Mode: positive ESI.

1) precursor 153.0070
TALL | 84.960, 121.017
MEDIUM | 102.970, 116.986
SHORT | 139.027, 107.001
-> Unknown. Retention 1.6 min.

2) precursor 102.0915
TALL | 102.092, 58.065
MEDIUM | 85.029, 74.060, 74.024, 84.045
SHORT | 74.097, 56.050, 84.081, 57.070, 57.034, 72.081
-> Composition C5H12NO+; not identified further. (p = 1.00). Retention 2.7 min.
Fragment ions: 102.092 C5H12NO+ precursor; 84.081 C5H10N+ (H2O lost); 74.097 C4H12N+ (CO lost); 74.060 C3H8NO+ (C2H4 lost); 72.081 C4H10N+ (CH2O lost); 58.065 C3H8N+ (C2H4O lost); 57.070 C4H9+ (CH3NO lost); 57.034 C3H5O+ (C2H7N lost); 56.050 C3H6N+ (C2H6O lost)

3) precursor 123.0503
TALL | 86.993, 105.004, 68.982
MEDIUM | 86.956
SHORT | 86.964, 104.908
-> No confident match or formula. Retention 1.7 min.

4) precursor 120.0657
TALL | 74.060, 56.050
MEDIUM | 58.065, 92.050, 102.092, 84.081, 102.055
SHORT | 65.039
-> No confident match or formula. Retention 1.9 min.

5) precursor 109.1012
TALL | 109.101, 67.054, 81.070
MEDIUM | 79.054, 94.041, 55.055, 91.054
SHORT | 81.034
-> Composition C8H13+; not identified further. (p = 1.00). Retention 2.1 min.
Fragment ions: 109.101 C8H13+ precursor; 81.070 C6H9+ (C2H4 lost); 79.054 C6H7+ (C2H6 lost); 67.054 C5H7+ (C3H6 lost); 55.055 C4H7+ (C4H6 lost)

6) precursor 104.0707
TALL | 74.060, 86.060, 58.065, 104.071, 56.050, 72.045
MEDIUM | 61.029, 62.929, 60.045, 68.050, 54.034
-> Ion C4H10NO2+, likely [M+H]+ of C4H9NO2; structure open. (p = 0.98). Retention 2.6 min.
Chance of each structure for C4H9NO2 [M+H]+: [3-(hydroxymethyl)aziridin-2-yl]methanol, OCC1NC1CO 0.07; 2-(2-hydroxyethylamino)acetaldehyde, O=CCNCCO 0.05; other 0.88
Fragment ions: 104.071 C4H10NO2+ precursor; 86.060 C4H8NO+ (H2O lost); 74.060 C3H8NO+ (CH2O lost); 72.045 C3H6NO+ (CH4O lost); 68.050 C4H6N+ (2 H2O lost); 61.029 C2H5O2+ (C2H5N lost); 60.045 C2H6NO+ (C2H4O lost); 58.065 C3H8N+ (CH2O2 lost); 56.050 C3H6N+ (CH4O2 lost); 54.034 C3H4N+ (CH6O2 lost)

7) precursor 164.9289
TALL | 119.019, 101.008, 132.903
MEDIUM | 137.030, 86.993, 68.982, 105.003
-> No confident match or formula. Retention 1.8 min.

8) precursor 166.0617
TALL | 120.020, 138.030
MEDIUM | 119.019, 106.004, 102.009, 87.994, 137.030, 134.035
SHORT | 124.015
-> Ion C7H8N3O2+, likely [M+H]+ of C7H7N3O2; structure open. (p = 0.91). Retention 1.9 min.
Fragment ions: 138.030 C5H4N3O2+ (C2H4 lost); 134.035 C6H4N3O+ (CH4O lost); 124.015 C4H2N3O2+ (C3H6 lost); 106.004 C4N3O+ (C3H8O lost)

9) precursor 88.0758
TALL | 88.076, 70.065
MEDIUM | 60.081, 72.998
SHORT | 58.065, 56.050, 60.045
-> Composition C4H10NO+; not identified further. (p = 1.00). Retention 2.4 min.
Fragment ions: 88.076 C4H10NO+ precursor; 70.065 C4H8N+ (H2O lost); 60.081 C3H10N+ (CO lost); 60.045 C2H6NO+ (C2H4 lost); 58.065 C3H8N+ (CH2O lost); 56.050 C3H6N+ (CH4O lost)

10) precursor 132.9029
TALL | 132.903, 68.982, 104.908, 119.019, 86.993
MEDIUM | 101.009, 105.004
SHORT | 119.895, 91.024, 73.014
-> Unassigned. Retention 1.7 min.

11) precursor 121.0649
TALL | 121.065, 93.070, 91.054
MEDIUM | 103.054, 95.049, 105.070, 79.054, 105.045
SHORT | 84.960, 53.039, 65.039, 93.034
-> Composition C8H9O+; not identified further. (p = 1.00). Retention 2.0 min.
Fragment ions: 121.065 C8H9O+ precursor; 103.054 C8H7+ (H2O lost); 95.049 C6H7O+ (C2H2 lost); 93.070 C7H9+ (CO lost); 93.034 C6H5O+ (C2H4 lost); 91.054 C7H7+ (CH2O lost); 79.054 C6H7+ (C2H2O lost); 65.039 C5H5+ (C3H4O lost); 53.039 C4H5+ (C4H4O lost)

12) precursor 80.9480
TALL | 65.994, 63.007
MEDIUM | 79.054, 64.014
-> No confident match or formula. Retention 1.9 min.

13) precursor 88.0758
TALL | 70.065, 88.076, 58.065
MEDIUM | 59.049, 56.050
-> Composition C4H10NO+; not identified further. (p = 1.00). Retention 2.6 min.
Fragment ions: 88.076 C4H10NO+ precursor; 70.065 C4H8N+ (H2O lost); 59.049 C3H7O+ (CH3N lost); 58.065 C3H8N+ (CH2O lost); 56.050 C3H6N+ (CH4O lost)

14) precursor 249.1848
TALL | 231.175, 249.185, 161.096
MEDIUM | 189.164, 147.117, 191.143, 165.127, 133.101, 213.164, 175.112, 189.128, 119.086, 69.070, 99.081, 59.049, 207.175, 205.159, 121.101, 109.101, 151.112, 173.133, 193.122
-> Ion C16H25O2+, likely [M+H]+ of C16H24O2; structure open. (p = 0.80). Retention 2.0 min.
Fragment ions: 249.185 C16H25O2+ precursor; 231.175 C16H23O+ (H2O lost); 213.164 C16H21+ (2 H2O lost); 207.175 C14H23O+ (C2H2O lost); 205.159 C14H21O+ (C2H4O lost); 193.122 C12H17O2+ (C4H8 lost); 191.143 C13H19O+ (C3H6O lost); 189.164 C14H21+ (C2H4O2 lost); 189.128 C13H17O+ (C3H8O lost); 175.112 C12H15O+ (C4H10O lost); 173.133 C13H17+ (C3H8O2 lost); 165.127 C11H17O+ (C5H8O lost); 161.096 C11H13O+ (C5H12O lost); 151.112 C10H15O+ (C6H10O lost); 147.117 C11H15+; 133.101 C10H13+; 121.101 C9H13+; 119.086 C9H11+; 109.101 C8H13+; 99.081 C6H11O+; 69.070 C5H9+; 59.049 C3H7O+

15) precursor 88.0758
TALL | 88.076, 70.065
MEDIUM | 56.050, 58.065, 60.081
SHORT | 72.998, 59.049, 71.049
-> Ion C4H10NO+, likely [M+H]+ of C4H9NO; structure open. (p = 0.98). Retention 2.7 min.
Chance of each structure for C4H9NO [M+H]+: 2-(1-Aziridinyl)ethanol, OCCN1CC1 0.16; butanal oxime, CCCC=NO 0.03; N-propylformamide, CCCNC=O 0.03; other 0.78
Fragment ions: 88.076 C4H10NO+ precursor; 71.049 C4H7O+ (NH3 lost); 70.065 C4H8N+ (H2O lost); 60.081 C3H10N+ (CO lost); 59.049 C3H7O+ (CH3N lost); 58.065 C3H8N+ (CH2O lost); 56.050 C3H6N+ (CH4O lost)

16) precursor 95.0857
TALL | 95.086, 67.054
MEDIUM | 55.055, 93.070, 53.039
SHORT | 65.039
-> Composition C7H11+; not identified further. (p = 1.00). Retention 1.5 min.
Fragment ions: 95.086 C7H11+ precursor; 67.054 C5H7+ (C2H4 lost); 65.039 C5H5+ (C2H6 lost); 55.055 C4H7+ (C3H4 lost); 53.039 C4H5+ (C3H6 lost)

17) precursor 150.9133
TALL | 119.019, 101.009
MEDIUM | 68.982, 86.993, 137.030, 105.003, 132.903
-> Unknown. Retention 1.7 min.

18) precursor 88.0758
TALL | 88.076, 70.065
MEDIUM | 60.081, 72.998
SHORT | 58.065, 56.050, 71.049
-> Ion C4H10NO+, likely [M+H]+ of C4H9NO; structure open. (p = 0.91). Retention 1.5 min.
Chance of each structure for C4H9NO [M+H]+: 3-iminobutan-2-ol, CC(=N)C(C)O 0.06; 4-iminobutan-2-ol, CC(O)CC=N 0.06; 4-iminobutan-1-ol, N=CCCCO 0.05; other 0.83
Fragment ions: 88.076 C4H10NO+ precursor; 71.049 C4H7O+ (NH3 lost); 70.065 C4H8N+ (H2O lost); 60.081 C3H10N+ (CO lost); 58.065 C3H8N+ (CH2O lost); 56.050 C3H6N+ (CH4O lost)

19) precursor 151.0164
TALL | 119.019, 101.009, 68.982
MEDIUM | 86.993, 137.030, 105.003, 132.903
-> No confident match or formula. Retention 1.7 min.

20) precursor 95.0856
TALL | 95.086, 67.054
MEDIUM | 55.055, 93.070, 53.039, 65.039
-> Composition C7H11+; not identified further. (p = 1.00). Retention 2.1 min.
Fragment ions: 95.086 C7H11+ precursor; 67.054 C5H7+ (C2H4 lost); 65.039 C5H5+ (C2H6 lost); 55.055 C4H7+ (C3H4 lost); 53.039 C4H5+ (C3H6 lost)

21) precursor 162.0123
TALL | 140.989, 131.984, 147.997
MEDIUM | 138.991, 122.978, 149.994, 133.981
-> Unknown. Retention 1.8 min.

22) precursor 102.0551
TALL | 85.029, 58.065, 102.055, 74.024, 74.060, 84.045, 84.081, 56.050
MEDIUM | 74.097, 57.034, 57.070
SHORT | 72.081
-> Ion C4H8NO2+, likely [M+H]+ of C4H7NO2; structure open. (p = 0.84). Retention 2.6 min.
Chance of each structure for C4H7NO2 [M+H]+: Homoserine lactone, NC1CCOC1=O 0.13; 4-aminooxolan-2-one, NC1COC(=O)C1 0.04; Acetoacetamide, CC(=O)CC(N)=O 0.03; 5-aminooxolan-2-one, NC1CCC(=O)O1 0.03; other 0.77
Fragment ions: 102.055 C4H8NO2+ precursor; 85.029 C4H5O2+ (NH3 lost); 84.045 C4H6NO+ (H2O lost); 74.060 C3H8NO+ (CO lost); 74.024 C2H4NO2+ (C2H4 lost); 58.065 C3H8N+ (CO2 lost); 57.034 C3H5O+ (CH3NO lost); 56.050 C3H6N+ (CH2O2 lost)

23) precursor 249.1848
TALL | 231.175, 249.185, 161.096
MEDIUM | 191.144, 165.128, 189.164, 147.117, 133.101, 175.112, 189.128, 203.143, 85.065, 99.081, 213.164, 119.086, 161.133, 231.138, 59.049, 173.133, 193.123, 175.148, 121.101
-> Ion C16H25O2+, likely [M+H]+ of C16H24O2; structure open. (p = 0.79). Retention 2.8 min.
Fragment ions: 249.185 C16H25O2+ precursor; 231.175 C16H23O+ (H2O lost); 213.164 C16H21+ (2 H2O lost); 203.143 C14H19O+ (C2H6O lost); 193.123 C12H17O2+ (C4H8 lost); 191.144 C13H19O+ (C3H6O lost); 189.164 C14H21+ (C2H4O2 lost); 189.128 C13H17O+ (C3H8O lost); 175.148 C13H19+ (C3H6O2 lost); 175.112 C12H15O+ (C4H10O lost); 173.133 C13H17+ (C3H8O2 lost); 165.128 C11H17O+ (C5H8O lost); 161.133 C12H17+ (C4H8O2 lost); 161.096 C11H13O+ (C5H12O lost); 147.117 C11H15+; 133.101 C10H13+; 121.101 C9H13+; 119.086 C9H11+; 99.081 C6H11O+; 85.065 C5H9O+; 59.049 C3H7O+

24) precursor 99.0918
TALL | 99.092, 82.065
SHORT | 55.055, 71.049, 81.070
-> Ion C5H11N2+, likely [M+H]+ of C5H10N2; structure open. (p = 0.84). Retention 2.3 min.
Chance of each structure for C5H10N2 [M+H]+: 5-aminopentanenitrile, N#CCCCCN 0.24; other 0.76
Fragment ions: 99.092 C5H11N2+ precursor; 82.065 C5H8N+ (NH3 lost); 55.055 C4H7+ (CH4N2 lost)

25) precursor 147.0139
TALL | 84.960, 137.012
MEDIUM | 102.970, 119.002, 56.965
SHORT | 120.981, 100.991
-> Unassigned. Retention 1.6 min.

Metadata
Instrument: Q Exactive HF
Preparation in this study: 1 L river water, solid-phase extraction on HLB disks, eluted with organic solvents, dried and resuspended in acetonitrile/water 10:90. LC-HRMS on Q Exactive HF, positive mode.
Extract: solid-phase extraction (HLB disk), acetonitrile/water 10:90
Method: LC-HRMS Q Exactive HF, positive mode
Material: river surface water
Setting: river, Luxembourg monitoring
Title: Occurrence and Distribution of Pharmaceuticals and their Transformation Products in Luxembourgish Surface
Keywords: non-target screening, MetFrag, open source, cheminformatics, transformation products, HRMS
